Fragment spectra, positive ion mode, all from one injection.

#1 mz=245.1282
98.0599 [19] C5H8NO+
103.0530 [10] C8H7+
120.0801 [82] C8H10N+
121.0831 [6]
153.0659 [14] C7H9N2O2+ loss of C7H8
154.0732 [100] C7H10N2O2+•
155.0763 [7]
172.1122 [22] C12H14N+ loss of C2H3NO2
173.1153 [4]
217.1324 [12] C13H17N2O+ loss of CO
245.1277 [15] C14H17N2O2+ (precursor)
Which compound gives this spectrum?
Composition C14H17N2O2+; not identified further. Likely class: Carboxylic acids and derivatives. Eluted at 314 s.

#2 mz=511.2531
130.0652 [4] C9H8N+
227.1170 [100] C14H15N2O+
228.1225 [17]
229.1534 [10] C11H21N2O3+
255.1123 [83] C15H15N2O2+
256.1161 [14]
283.1070 [16] C16H15N2O3+
What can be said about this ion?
Likely formula C27H34N4O6 ([M+H]+, ion C27H35N4O6+). Eluted at 388 s.

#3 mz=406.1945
210.0731 [5] C8H13NNaO4+
237.1191 [8] C10H18N2NaO3+
307.1259 [100] C13H20N2NaO5+ loss of C5H9NO
308.1293 [14]
406.1934 [53] C18H29N3NaO6+ (precursor)
What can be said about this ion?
Likely formula C18H29N3O6 ([M+Na]+, ion C18H29N3NaO6+). Eluted at 386 s.

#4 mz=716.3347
169.1313 [8]
187.0701 [9] C7H11N2O4+
188.0745 [9]
212.1043 [13] C7H11FN7+
229.1554 [100] C9H18FN6+
230.1133 [41]
230.1579 [23]
231.1176 [17]
244.1285 [19]
245.1112 [18] C10H17N2O5+
271.1257 [8]
275.0870 [18]
384.2162 [17]
385.2135 [9]
391.1982 [9]
406.2325 [8]
440.2515 [16]
483.2897 [8]
484.2903 [8]
534.2265 [9]
535.2138 [8]
647.2957 [8]
Identity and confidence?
Formula only (level 4): C38H43F2N7O5, [M+H]+. Eluted at 364 s.

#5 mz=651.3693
147.0749 [19] C5H11N2O3+
227.1019 [9] C10H15N2O4+
244.1286 [100] C10H18N3O4+
245.1325 [14]
309.1795 [22]
310.1841 [6]
Which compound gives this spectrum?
Composition C31H51N6O9+; not identified further. Eluted at 413 s.

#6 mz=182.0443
99.0542 [5]
108.0433 [59] C6H6NO+ loss of C2H2O3
109.0281 [9] C6H5O2+ loss of C2H3NO2
109.0463 [5]
110.0615 [4]
118.0265 [7]
135.9658 [5]
136.0382 [62] C7H6NO2+ loss of CH2O2
137.0411 [15]
139.0778 [5]
141.0490 [4]
154.0494 [100] C7H8NO3+ loss of CO
155.0564 [15]
182.0474 [10]
What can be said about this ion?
Likely formula C8H7NO4 ([M+H]+, ion C8H8NO4+). Eluted at 643 s.

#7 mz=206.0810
103.0541 [5] C8H7+
115.0534 [17] C9H7+ loss of C2H5NO3
117.0559 [8]
118.0642 [75] C8H8N+ from *c1c[nH]c2ccccc12
119.0672 [6]
120.0802 [7]
130.0644 [100] C9H8N+ indolylmethyl (quinolinium)
131.0696 [21]
132.0797 [28] C9H10N+ from *Cc1c[nH]c2ccccc12
142.0642 [23] C10H8N+ loss of CH2O2 + H2O
143.0719 [24] C10H9N+•
144.0801 [15] C10H10N+ loss of CH2O3
146.0596 [24] C9H8NO+ loss of C2H4O2
160.0743 [15] C10H10NO+ loss of CH2O2
170.0591 [46] C11H8NO+ loss of 2 H2O
171.0648 [5]
188.0707 [14] C11H10NO2+ loss of H2O
195.0325 [4]
What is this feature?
Level 2: Indolelactic acid | C11H11NO3 | [M+H]+ | O=C(O)C(O)Cc1c[nH]c2ccccc12. Belongs to Indoles and derivatives. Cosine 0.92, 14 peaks. Eluted at 353 s.

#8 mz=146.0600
117.0574 [80] C8H7N+•
118.0639 [100] C8H8N+ loss of CO
119.0653 [13]
146.0603 [5] C9H8NO+ (precursor)
Identity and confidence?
Composition C9H8NO+; not identified further. Eluted at 342 s.

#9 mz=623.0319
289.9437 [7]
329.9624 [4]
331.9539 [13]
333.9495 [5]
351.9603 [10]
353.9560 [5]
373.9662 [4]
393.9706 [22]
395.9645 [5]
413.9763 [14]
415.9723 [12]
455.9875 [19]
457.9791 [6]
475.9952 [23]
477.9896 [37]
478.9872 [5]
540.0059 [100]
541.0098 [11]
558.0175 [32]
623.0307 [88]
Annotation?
No confident match or formula. Eluted at 371 s.

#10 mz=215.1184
107.0515 [5]
121.0750 [19] C7H9N2+ loss of C6H6O
128.0605 [2] C10H8+•
139.0867 [11] C7H11N2O+ loss of C6H4
140.0889 [2]
145.0658 [10]
146.0635 [2]
155.0591 [3] C10H7N2+ loss of C3H8O
159.0703 [3]
170.0676 [2]
173.0818 [3] C11H11NO+•
174.0916 [4]
175.0900 [2]
183.0699 [4]
185.0692 [3] C11H9N2O+ loss of C2H6
197.1066 [3] C13H13N2+ loss of H2O
198.1082 [2]
199.0851 [9] C12H11N2O+ loss of CH4
200.0934 [6] C12H12N2O+•
201.0943 [2]
213.1020 [3]
215.1182 [100] C13H15N2O+ (precursor)
Annotation?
Likely formula C13H14N2O ([M+H]+, ion C13H15N2O+). Eluted at 345 s.

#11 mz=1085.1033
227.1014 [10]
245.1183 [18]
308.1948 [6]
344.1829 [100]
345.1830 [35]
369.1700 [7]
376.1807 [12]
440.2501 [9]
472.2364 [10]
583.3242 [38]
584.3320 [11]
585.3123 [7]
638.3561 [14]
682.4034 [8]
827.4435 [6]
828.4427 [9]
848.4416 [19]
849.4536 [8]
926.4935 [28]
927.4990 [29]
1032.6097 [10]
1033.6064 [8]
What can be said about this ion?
Unassigned. Eluted at 383 s.

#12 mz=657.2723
157.0962 [17] C7H13N2O2+
185.0911 [30] C8H13N2O3+
235.0923 [29]
298.1392 [4] C13H20N3O5+
314.1341 [10] C13H20N3O6+
332.1439 [100] C13H22N3O7+
333.1457 [18]
Annotation?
Composition C27H41N6O13+; not identified further. Likely class: Peptidomimetics. Eluted at 327 s.

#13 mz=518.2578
306.1068 [47] C14H16N3O5+
307.1107 [5]
373.1853 [17]
401.1830 [4]
419.1899 [100]
420.1920 [22]
518.2573 [89] C23H37N5NaO7+ (precursor)
What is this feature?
Likely formula C23H37N5O7 ([M+Na]+, ion C23H37N5NaO7+). Likely class: Polypeptides. Eluted at 307 s.
Structure candidates for C23H37N5O7 [M+Na]+, most likely first: 0.15 CCC(C)C(NC(=O)C1CCCN1C(=O)CNC(=O)C1CCC(=O)N1)C(=O)NC(C(=O)O)C(C)C (in silico); 0.07 CC(C)CC(NC(=O)C1CCCN1C(=O)CNC(=O)C1CCC(=O)N1)C(=O)NC(C(=O)O)C(C)C (in silico); 0.78 something else

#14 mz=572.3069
120.0794 [5] C8H10N+
183.1481 [5] C10H19N2O+
197.0909 [62] C9H13N2O3+
198.0936 [6]
217.1331 [38] C13H17N2O+
229.1545 [100] C11H21N2O3+
230.1115 [7] C9H16N3O4+
230.1584 [11]
245.1288 [5]
316.1680 [12] C22H22NO+
Annotation?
Likely formula C29H41N5O7 ([M+H]+, ion C29H42N5O7+). Eluted at 356 s.

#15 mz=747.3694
136.0738 [4]
213.1216 [6] C10H17N2O3+
222.1212 [5]
233.1273 [100] C13H17N2O2+
234.1302 [12]
244.1315 [5] C15H18NO2+
261.1223 [39] C14H17N2O3+
262.1261 [5]
279.1321 [14] C14H19N2O4+
372.1908 [5] C20H26N3O4+
376.1848 [22] C19H26N3O5+
377.1872 [7]
469.2438 [10]
604.3076 [4]
Which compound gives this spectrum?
Likely formula C39H50N6O9 ([M+H]+, ion C39H51N6O9+). Likely class: Polypeptides. Eluted at 357 s.

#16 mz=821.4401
155.0813 [11] C7H11N2O2+
169.1331 [55] C9H17N2O+
197.1275 [13] C10H17N2O2+
215.1385 [100] C10H19N2O3+
216.1415 [10]
272.1600 [39]
310.2123 [9]
338.1343 [46]
339.1371 [7]
367.2330 [11]
385.2431 [30]
409.2074 [54]
410.2102 [12]
437.2021 [97]
438.2051 [22]
522.2893 [6]
550.2839 [36]
551.2880 [10]
581.3632 [21]
582.3667 [7]
607.3050 [25] C28H43N6O9+
608.3083 [9]
Annotation?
Likely formula C38H60N8O12 ([M+H]+, ion C38H61N8O12+). Likely class: Polypeptides. Eluted at 329 s.
Structure candidates for C38H60N8O12 [M+H]+, most likely first: 0.20 CC(C)CC(NC(=O)C(NC(=O)C1CCCN1C(=O)C(CCC(=O)O)NC(=O)C1CCC(=O)N1)C(C)C)C(=O)NCC(=O)N1CCCC1C(=O)NC(C(=O)O)C(C)C (in silico); 0.80 something else

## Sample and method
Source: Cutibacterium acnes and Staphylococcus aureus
Mass spectrometer: maXis
Preparation in this study: Supernatant freeze-dried, extracted with methanol-water (4:1); UPLC C18 Kinetex 1.7 um 50x2.1 mm, maXis Q-TOF, ESI positive.
Medium: BHI broth, anaerobic
Time: day 10
Extract: methanol-water (4:1)
Strain: KPA171202 and JE2
Treatment: coculture
Material: culture supernatant
Title: C.acnes and S.aureus BHI coculture
Accession: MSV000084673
